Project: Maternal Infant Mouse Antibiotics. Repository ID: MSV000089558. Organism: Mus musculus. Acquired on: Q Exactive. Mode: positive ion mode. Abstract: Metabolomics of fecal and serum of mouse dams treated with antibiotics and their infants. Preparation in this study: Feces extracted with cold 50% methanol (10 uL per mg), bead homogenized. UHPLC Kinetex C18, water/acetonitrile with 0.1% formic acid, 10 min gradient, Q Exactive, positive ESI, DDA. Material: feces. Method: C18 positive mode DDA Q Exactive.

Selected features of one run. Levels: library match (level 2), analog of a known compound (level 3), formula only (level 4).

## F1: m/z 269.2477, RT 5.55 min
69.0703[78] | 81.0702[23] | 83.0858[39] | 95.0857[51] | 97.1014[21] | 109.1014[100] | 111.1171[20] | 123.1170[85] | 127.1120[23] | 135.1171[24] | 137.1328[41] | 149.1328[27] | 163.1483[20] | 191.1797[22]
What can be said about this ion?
Fragment formulas: 123.1170 C9H15+, 109.1014 C8H13+, 95.0857 C7H11+, 69.0703 C5H9+. Likely formula C17H32O2 ([M+H]+, ion C17H33O2+).
Structure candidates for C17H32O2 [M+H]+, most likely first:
  0.16 CC(O)CC1C(C)(O)CCC2C(C)(C)CCCC21C
  0.84 other

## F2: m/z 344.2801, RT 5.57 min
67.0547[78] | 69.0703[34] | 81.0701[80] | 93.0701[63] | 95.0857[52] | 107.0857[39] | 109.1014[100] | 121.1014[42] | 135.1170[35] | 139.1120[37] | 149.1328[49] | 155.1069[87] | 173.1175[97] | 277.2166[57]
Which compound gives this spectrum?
Likely formula C19H34O4 ([M+NH4]+, ion C19H38NO4+). Likely class: Fatty Acyls.

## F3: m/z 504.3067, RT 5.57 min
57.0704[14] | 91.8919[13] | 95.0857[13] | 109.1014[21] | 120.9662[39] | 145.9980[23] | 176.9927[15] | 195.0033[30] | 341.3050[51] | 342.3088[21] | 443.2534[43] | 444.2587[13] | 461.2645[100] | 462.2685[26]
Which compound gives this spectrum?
Peaks explained: 461.2645 C21H43NaO7P+, 443.2534 C21H41NaO6P+, 341.3050 C21H41O3+, 195.0033 C3H9NaO6P+, 145.9980 C2H6NNaO3P+, 109.1014 C8H13+. Tentative: LPE 18:0 (C23H48NO7P, [M+Na]+). Branching and the place of the chain on the backbone are not determined.

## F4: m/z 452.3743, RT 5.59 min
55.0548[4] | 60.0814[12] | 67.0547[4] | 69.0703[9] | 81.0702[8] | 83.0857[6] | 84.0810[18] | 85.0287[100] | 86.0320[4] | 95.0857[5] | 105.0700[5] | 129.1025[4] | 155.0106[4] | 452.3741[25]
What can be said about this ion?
Main product ions: 85.0287 C4H5O2+, 84.0810 C5H10N+. The ion is C27H50NO4+.

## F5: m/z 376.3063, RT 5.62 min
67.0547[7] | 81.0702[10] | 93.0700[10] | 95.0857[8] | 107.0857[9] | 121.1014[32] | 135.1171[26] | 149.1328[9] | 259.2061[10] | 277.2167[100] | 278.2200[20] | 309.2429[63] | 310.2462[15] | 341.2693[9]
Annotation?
Fragments: 309.2429 C19H33O3+, 277.2167 C18H29O2+, 259.2061 C18H27O+, 135.1171 C10H15+, 93.0700 C7H9+, 81.0702 C6H9+. Likely formula C20H38O5 ([M+NH4]+, ion C20H42NO5+). Likely class: Fatty Acyls.

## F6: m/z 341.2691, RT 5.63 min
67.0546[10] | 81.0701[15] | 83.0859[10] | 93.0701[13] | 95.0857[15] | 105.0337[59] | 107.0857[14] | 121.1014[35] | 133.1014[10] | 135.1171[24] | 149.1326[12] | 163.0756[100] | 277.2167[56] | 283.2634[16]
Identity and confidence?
Peaks explained: 277.2167 C18H29O2+, 163.0756 C10H11O2+, 105.0337 C7H5O+. The ion is C20H37O4+.

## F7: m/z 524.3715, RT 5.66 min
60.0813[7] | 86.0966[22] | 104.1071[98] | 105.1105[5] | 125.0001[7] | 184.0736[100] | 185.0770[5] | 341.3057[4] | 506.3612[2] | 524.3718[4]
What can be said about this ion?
Fragments: 184.0736 C5H15NO4P+, 104.1071 C5H14NO+, 86.0966 C5H12N+. Lipid: LPC 18:0 (C26H54NO7P, [M+H]+).

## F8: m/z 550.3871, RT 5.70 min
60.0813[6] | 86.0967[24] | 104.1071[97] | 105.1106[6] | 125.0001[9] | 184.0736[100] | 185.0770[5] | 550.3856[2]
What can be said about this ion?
Fragment formulas: 184.0736 C5H15NO4P+, 125.0001 C2H6O4P+, 104.1071 C5H14NO+, 86.0967 C5H12N+. lysophosphatidylcholine; LPC 20:1; C28H56NO7P; [M+H]+. Double-bond position and branching are not determined.

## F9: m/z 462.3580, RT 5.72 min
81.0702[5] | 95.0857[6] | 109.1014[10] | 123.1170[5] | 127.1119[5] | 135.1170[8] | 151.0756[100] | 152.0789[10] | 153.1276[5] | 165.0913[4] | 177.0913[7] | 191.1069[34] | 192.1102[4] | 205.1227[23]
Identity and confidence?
Main product ions: 205.1227 C13H17O2+, 191.1069 C12H15O2+, 151.0756 C9H11O2+. Likely formula C28H44O4 ([M+NH4]+, ion C28H48NO4+).

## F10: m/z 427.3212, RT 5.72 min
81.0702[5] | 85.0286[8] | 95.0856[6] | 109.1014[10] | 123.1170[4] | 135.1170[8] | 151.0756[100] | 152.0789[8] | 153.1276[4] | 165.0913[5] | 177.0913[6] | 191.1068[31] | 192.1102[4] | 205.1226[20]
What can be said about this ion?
Assigned ions: 205.1226 C13H17O2+, 191.1068 C12H15O2+, 177.0913 C11H13O2+, 151.0756 C9H11O2+, 135.1170 C10H15+, 109.1014 C8H13+. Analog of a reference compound (CC(C)=CCCC(C)=CCCC(C)=CCC=C(C)CCc1cc(O)cc(O)c1O); mass difference +28.0313, +C2H4. Likely C28H42O3, observed as [M+H]+. The formula is firmer than the structure.

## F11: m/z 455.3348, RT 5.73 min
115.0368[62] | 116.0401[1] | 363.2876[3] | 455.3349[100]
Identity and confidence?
Fragment formulas: 363.2876 C21H40NaO3+, 115.0368 C3H8NaO3+. Likely formula C24H48O6 ([M+Na]+, ion C24H48NaO6+).

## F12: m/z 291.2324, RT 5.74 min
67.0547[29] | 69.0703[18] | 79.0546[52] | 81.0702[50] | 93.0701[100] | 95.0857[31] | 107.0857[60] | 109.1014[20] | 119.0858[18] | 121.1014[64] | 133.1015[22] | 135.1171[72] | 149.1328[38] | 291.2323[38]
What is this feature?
Peaks explained: 135.1171 C10H15+, 107.0857 C8H11+, 93.0701 C7H9+, 79.0546 C6H7+. The ion is C19H31O2+. Likely class: Fatty Acyls.

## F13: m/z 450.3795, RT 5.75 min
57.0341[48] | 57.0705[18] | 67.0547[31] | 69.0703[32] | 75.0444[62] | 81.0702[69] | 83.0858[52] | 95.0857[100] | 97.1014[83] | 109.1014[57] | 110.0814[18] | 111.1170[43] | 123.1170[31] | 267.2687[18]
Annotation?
Likely formula C24H48O6 ([M+NH4]+, ion C24H52NO6+). Likely class: Fatty Acyls.

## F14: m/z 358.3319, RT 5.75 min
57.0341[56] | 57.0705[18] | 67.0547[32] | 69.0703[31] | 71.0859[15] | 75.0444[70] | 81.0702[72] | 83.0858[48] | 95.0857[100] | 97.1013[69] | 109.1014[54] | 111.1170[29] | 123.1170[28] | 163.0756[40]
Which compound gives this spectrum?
Fragment formulas: 95.0857 C7H11+, 81.0702 C6H9+. The ion is C21H44NO3+.

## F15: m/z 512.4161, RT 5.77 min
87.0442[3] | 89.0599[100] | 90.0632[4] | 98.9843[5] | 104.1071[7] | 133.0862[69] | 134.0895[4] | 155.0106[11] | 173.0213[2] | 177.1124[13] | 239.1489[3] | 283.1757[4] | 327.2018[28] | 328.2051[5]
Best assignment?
Main product ions: 133.0862 C6H13O3+, 89.0599 C4H9O2+. Likely formula C26H54O8 ([M+NH4]+, ion C26H58NO8+).
Structure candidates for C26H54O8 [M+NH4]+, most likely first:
  0.30 Dodecylheptaglycol, CCCCCCCCCCCCOCCOCCOCCOCCOCCOCCOCCO
  0.05 CCCCCCCCCCC(C)OCCOCCOCCOCCOCCOCCOCCO (in silico)
  0.65 other

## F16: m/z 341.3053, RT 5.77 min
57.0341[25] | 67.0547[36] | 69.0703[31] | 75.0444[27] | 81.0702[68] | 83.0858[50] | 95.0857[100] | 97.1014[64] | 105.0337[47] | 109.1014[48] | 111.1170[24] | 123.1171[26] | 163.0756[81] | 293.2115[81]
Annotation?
Fragments: 109.1014 C8H13+, 97.1014 C7H13+, 95.0857 C7H11+, 83.0858 C6H11+, 81.0702 C6H9+, 67.0547 C5H7+. The ion is C21H41O3+.

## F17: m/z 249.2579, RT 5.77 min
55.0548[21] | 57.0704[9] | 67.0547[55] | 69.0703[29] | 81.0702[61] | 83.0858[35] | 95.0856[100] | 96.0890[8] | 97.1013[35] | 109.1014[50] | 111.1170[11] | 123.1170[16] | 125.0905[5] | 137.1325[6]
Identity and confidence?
Fragments: 95.0856 C7H11+, 81.0702 C6H9+, 67.0547 C5H7+. The ion is C18H33+.

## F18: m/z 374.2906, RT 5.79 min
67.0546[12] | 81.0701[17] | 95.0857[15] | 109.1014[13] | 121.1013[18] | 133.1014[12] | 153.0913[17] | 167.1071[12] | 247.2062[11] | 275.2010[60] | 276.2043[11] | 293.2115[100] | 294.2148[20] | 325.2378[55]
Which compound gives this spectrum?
Fragment formulas: 325.2378 C19H33O4+, 293.2115 C18H29O3+, 275.2010 C18H27O2+. Likely formula C20H36O5 ([M+NH4]+, ion C20H40NO5+).

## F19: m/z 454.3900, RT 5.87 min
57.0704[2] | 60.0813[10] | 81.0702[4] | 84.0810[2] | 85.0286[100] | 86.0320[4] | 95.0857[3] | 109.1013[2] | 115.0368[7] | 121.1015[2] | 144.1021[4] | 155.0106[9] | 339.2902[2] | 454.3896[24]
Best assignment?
Fragment formulas: 85.0286 C4H5O2+, 60.0813 C3H10N+. acylcarnitine; CAR 20:1; C27H51NO4; [M+H]+. The chain is known only by its carbons and double bonds.

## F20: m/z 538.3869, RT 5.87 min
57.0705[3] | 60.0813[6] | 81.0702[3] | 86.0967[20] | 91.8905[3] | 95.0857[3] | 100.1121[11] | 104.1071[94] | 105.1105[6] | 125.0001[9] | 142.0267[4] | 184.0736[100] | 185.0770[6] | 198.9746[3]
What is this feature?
[M+H]+ of LPC 19:0, C27H56NO7P (rule-based lipid annotation). The spectrum gives chain length, not branching or attachment site.

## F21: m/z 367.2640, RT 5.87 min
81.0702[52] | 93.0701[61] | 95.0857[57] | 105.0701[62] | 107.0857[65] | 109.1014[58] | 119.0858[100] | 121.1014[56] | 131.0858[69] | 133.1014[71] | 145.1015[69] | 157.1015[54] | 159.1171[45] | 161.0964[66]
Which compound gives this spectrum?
Fragments: 145.1015 C11H13+, 133.1014 C10H13+, 119.0858 C9H11+. The ion is C25H35O2+.
Structure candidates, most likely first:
  0.19 CC(C=O)=CC=CC=C(C)C=CC=C(C)C=CC1C(C)=CC(O)CC1(C)C as [M+H]+
  0.08 CC(C=O)=CC=CC=C(C)C=CC=C(C)C=CC1(O)C(C)(C)CCCC1(C)O as [M+H-H2O]+
  0.73 other

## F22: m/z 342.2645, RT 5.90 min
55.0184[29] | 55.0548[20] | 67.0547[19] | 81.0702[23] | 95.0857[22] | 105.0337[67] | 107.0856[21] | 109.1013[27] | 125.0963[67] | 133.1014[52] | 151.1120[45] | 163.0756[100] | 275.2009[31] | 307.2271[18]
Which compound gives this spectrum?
Assigned ions: 275.2009 C18H27O2+, 163.0756 C10H11O2+, 151.1120 C10H15O+, 133.1014 C10H13+, 125.0963 C8H13O+, 105.0337 C7H5O+. The ion is C19H36NO4+.

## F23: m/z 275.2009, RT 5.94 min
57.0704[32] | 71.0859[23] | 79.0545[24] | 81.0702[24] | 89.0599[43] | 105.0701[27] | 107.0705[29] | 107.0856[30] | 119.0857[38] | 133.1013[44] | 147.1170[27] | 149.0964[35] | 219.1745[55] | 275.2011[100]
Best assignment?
Fragments: 219.1745 C15H23O+, 149.0964 C10H13O+, 133.1013 C10H13+, 119.0857 C9H11+, 107.0856 C8H11+, 57.0704 C4H9+. The ion is C18H27O2+.

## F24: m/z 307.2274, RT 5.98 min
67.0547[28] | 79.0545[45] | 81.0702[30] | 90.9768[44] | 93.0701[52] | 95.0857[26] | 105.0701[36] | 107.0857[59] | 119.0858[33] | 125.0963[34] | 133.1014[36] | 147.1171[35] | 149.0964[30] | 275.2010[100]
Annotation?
Assigned ions: 275.2010 C18H27O2+, 107.0857 C8H11+. The ion is C19H31O3+.

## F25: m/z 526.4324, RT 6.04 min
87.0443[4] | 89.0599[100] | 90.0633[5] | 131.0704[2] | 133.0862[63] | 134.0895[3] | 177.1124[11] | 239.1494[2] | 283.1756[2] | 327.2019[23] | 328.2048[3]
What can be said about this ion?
Likely formula C27H56O8 ([M+NH4]+, ion C27H60NO8+).
Structure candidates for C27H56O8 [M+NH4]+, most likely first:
  0.19 CCCCCCCCCCCCCOCCOCCOCCOCCOCCOCCOCCO
  0.10 CCCCCCCCCCCC(C)OCCOCCOCCOCCOCCOCCOCCO (in silico)
  0.71 other

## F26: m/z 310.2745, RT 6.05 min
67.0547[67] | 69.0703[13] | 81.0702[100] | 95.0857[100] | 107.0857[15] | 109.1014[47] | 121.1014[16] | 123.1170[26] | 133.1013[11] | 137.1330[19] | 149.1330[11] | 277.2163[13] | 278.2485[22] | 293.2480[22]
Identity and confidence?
Assigned ions: 95.0857 C7H11+, 81.0702 C6H9+. The ion is C19H36NO2+.

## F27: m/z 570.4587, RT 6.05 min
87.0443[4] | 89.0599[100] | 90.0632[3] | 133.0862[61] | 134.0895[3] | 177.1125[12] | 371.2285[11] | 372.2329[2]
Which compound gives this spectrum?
Likely formula C29H60O9 ([M+NH4]+, ion C29H64NO9+).
Structure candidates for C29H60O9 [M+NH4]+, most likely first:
  0.26 CCCCCCCCCCCC(C)OCCOCCOCCOCCOCCOCCOCCOCCO
  0.14 CCCCCCCCCCCCCOCCOCCOCCOCCOCCOCCOCCOCCO
  0.04 CCCCCCCCCCC(CC)OCCOCCOCCOCCOCCOCCOCCOCCO (in silico)
  0.03 CCCCCCC(CCCCCC)OCCOCCOCCOCCOCCOCCOCCOCCO (in silico)
  0.53 other

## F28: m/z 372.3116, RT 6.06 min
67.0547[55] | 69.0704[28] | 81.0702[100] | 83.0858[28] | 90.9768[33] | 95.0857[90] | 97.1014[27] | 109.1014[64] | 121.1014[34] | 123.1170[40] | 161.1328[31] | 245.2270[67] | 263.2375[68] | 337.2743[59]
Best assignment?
Assigned ions: 263.2375 C18H31O+, 95.0857 C7H11+, 81.0702 C6H9+. Tentative: MG 18:2 (C21H38O4, [M+NH4]+). The chain is known only by its carbons and double bonds.

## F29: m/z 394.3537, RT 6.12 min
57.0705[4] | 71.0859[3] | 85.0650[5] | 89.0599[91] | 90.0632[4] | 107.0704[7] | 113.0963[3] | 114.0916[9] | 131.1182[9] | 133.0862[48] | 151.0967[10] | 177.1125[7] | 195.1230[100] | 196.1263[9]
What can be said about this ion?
Peaks explained: 195.1230 C8H19O5+, 151.0967 C6H15O4+, 107.0704 C4H11O3+, 85.0650 C5H9O+. Likely formula C21H44O5 ([M+NH4]+, ion C21H48NO5+).
Structure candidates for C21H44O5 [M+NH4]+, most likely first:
  0.13 2-[2-[2-(2-tridecoxyethoxy)ethoxy]ethoxy]ethanol, CCCCCCCCCCCCCOCCOCCOCCOCCO
  0.06 2-[2-[2-(2-tridecan-7-yloxyethoxy)ethoxy]ethoxy]ethanol, CCCCCCC(CCCCCC)OCCOCCOCCOCCO
  0.04 CCCCCCCCCCCC(C)OCCOCCOCCOCCO (in silico)
  0.77 other

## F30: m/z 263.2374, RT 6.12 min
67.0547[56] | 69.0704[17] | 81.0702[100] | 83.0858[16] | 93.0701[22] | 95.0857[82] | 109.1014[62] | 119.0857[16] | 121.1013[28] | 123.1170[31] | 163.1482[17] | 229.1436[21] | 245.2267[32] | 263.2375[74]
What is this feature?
Fragment formulas: 109.1014 C8H13+, 95.0857 C7H11+, 81.0702 C6H9+. The ion is C18H31O+.

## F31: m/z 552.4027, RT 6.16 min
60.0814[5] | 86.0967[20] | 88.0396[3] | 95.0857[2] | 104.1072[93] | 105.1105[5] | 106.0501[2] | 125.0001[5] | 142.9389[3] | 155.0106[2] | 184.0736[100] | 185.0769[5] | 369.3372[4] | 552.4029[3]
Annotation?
Assigned ions: 184.0736 C5H15NO4P+, 104.1072 C5H14NO+. LPC 20:0, C28H58NO7P, [M+H]+; lysophosphatidylcholine by its class-specific fragments. The spectrum gives chain length, not branching or attachment site.

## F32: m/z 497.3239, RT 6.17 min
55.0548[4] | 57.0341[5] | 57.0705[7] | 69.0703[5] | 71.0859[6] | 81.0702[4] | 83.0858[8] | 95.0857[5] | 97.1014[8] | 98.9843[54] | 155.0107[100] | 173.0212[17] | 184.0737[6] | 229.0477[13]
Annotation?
Fragment formulas: 229.0477 C6H14O7P+, 173.0212 C3H10O6P+, 155.0107 C3H8O5P+, 98.9843 H4O4P+, 97.1014 C7H13+, 83.0858 C6H11+. [M+H]+ of LPG O-18:1, C24H49O8P.

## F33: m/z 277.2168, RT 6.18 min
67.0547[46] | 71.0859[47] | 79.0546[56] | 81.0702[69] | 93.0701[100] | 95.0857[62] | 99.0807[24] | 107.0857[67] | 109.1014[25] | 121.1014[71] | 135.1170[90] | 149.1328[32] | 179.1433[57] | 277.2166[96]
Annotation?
Peaks explained: 135.1170 C10H15+, 93.0701 C7H9+. The ion is C18H29O2+.
